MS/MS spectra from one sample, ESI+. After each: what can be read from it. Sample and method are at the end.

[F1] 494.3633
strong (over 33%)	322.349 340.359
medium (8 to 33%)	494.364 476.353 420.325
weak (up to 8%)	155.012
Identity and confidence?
[M+H]+ of LPE O-20:1, C25H52NO6P. (p = 0.91). Retention time: 12.7 min.
Fragment ions: 155.012 C3H8O5P+; 322.349 C22H44N+; 340.359 C22H46NO+; 420.325 C22H47NO4P+; 476.353 C25H51NO5P+; 494.364 precursor

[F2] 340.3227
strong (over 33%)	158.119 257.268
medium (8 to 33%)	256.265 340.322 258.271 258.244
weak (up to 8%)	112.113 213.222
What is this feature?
Ion formula C21H42NO2+; adduct and structure open. (p = 0.99). Retention time: 12.7 min.
Fragment ions: 112.113 C7H14N+; 158.119 C8H16NO2+; 256.265 C16H34NO+; 258.244 C15H32NO2+; 340.322 precursor

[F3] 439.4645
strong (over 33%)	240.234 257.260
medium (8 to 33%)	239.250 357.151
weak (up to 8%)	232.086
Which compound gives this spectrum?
Likely formula C28H58N2O ([M+H]+, ion C28H59N2O+). (p = 0.96). Retention time: 12.7 min.
Fragment ions: 239.250 C15H31N2+; 240.234 C15H30NO+; 257.260 C15H33N2O+

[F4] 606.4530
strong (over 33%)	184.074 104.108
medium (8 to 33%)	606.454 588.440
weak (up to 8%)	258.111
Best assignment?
lysophosphatidylcholine; LPC 24:1; C32H64NO7P; [M+H]+. Retention time: 13.6 min.
Fragment ions: 104.108 C5H14NO+; 184.074 C5H15NO4P+; 258.111 C8H21NO6P+; 588.440 C32H63NO6P+; 606.454 precursor

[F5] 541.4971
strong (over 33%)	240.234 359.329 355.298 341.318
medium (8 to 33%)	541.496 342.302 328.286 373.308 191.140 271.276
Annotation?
Ion formula C32H65N2O4+; adduct and structure open. (p = 0.99). Retention time: 13.8 min.
Fragment ions: 191.140 C8H19N2O3+; 240.234 C15H30NO+; 271.276 C16H35N2O+; 328.286 C19H38NO3+; 341.318 C20H41N2O2+; 342.302 C20H40NO3+; 355.298 C20H39N2O3+; 359.329 C20H43N2O3+; 373.308 C20H41N2O4+; 541.496 precursor

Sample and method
Source: Homo sapiens
Acquired on: LTQ Orbitrap Velos
Study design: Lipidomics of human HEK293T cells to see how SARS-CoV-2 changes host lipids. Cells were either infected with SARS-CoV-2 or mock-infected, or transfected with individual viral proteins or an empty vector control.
Treatment: viral protein NSP4 plasmid
Time: 48 h
Strain: HEK293T
Material: cells
Data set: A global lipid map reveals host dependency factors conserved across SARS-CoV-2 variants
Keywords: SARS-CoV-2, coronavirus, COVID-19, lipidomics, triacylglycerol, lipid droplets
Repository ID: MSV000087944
